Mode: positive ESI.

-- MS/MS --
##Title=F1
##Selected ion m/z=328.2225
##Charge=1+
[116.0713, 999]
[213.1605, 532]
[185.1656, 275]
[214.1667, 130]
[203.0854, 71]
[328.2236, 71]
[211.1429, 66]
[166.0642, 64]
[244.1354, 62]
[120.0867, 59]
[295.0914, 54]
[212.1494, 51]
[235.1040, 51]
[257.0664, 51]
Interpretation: Ion C16H30N3O4+, likely [M+H]+ of C16H29N3O4; structure open. Likely class: Carboxylic acids and derivatives. Eluted at 2.2 min.
Possible structures for C16H29N3O4 [M+H]+ (probability): Ile-Val-Pro, CCC(C)C(N)C(=O)NC(C(=O)N1CCCC1C(=O)O)C(C)C: 6%; Val-Leu-Pro, CC(C)CC(NC(=O)C(N)C(C)C)C(=O)N1CCCC1C(=O)O: 6%; Leu-Val-Pro, CC(C)CC(N)C(=O)NC(C(=O)N1CCCC1C(=O)O)C(C)C: 6%; Val-Ile-Pro, CCC(C)C(NC(=O)C(N)C(C)C)C(=O)N1CCCC1C(=O)O: 6%; not listed: 76%

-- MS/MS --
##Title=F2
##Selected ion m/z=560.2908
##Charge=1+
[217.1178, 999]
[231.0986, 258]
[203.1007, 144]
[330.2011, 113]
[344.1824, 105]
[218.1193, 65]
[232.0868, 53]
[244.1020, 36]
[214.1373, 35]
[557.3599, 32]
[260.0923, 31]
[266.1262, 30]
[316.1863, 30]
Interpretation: Main product ions: 344.1824 C15H26N3O6+, 217.1178 C9H17N2O4+. Ion C24H42N5O10+, likely [M+H]+ of C24H41N5O10; structure open. Likely class: Polypeptides. Eluted at 2.3 min.
Possible structures for C24H41N5O10 [M+H]+ (probability): CCC(C)C(NC(=O)C(CCC(=O)O)NC(=O)C(N)C(C)O)C(=O)N1CCCC1C(=O)NC(C(=O)O)C(C)O (in silico): 12%; CC(C)CC(NC(=O)C(CCC(=O)O)NC(=O)C(N)C(C)O)C(=O)N1CCCC1C(=O)NC(C(=O)O)C(C)O (in silico): 7%; not listed: 81%

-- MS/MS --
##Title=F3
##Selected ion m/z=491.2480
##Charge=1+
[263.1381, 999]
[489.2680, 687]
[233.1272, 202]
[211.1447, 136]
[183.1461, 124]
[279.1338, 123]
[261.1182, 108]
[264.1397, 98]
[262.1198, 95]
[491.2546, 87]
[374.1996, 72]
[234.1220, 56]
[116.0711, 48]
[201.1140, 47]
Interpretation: Ion C24H35N4O7+, likely [M+H]+ of C24H34N4O7; structure open. Eluted at 2.7 min.

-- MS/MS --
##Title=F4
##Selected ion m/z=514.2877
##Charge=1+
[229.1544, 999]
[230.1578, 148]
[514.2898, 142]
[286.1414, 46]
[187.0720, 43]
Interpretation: Peaks explained: 286.1414 C12H20N3O5+, 229.1544 C11H21N2O3+, 187.0720 C7H11N2O4+. Ion C23H40N5O8+, likely [M+H]+ of C23H39N5O8; structure open. Eluted at 2.7 min.

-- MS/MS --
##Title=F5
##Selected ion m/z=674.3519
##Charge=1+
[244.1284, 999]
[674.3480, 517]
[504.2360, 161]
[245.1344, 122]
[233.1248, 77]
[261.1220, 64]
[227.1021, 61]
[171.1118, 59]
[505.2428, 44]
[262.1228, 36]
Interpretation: Ion C32H48N7O9+, likely [M+H]+ of C32H47N7O9; structure open. Eluted at 2.4 min.
Possible structures for C32H47N7O9 [M+H]+ (probability): CC(N)C(=O)NC(C(=O)N1CCCC1C(=O)NC(Cc1ccc(O)cc1)C(=O)N1CCCC1C(=O)NC(CCC(N)=O)C(=O)O)C(C)C: 51%; not listed: 49%

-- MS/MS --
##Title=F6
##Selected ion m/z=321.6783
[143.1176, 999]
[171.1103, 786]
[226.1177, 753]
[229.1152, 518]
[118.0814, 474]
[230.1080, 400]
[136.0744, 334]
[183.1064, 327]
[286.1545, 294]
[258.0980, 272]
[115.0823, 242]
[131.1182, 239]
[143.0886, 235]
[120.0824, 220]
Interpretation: No confident match or formula. Eluted at 2.6 min.

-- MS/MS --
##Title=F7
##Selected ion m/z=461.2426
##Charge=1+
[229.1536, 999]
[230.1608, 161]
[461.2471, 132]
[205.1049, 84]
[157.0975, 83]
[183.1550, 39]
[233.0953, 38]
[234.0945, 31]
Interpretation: Composition C20H37N4O6S+; not identified further. Likely class: Carboxylic acids and derivatives. Eluted at 2.7 min.

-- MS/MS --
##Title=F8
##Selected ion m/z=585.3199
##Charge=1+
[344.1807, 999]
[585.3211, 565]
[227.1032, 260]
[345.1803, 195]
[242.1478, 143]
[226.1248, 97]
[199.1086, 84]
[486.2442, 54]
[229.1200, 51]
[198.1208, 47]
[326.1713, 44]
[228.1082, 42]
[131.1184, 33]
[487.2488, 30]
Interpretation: Ion C26H45N6O9+, likely [M+H]+ of C26H44N6O9; structure open. Eluted at 2.4 min.

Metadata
Instrument: maXis
Study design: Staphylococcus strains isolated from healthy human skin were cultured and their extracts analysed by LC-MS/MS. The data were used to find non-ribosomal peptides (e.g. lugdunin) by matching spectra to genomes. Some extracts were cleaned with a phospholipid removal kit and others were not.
Run type: blank
Study: Staphylococcus healthy skin isolates
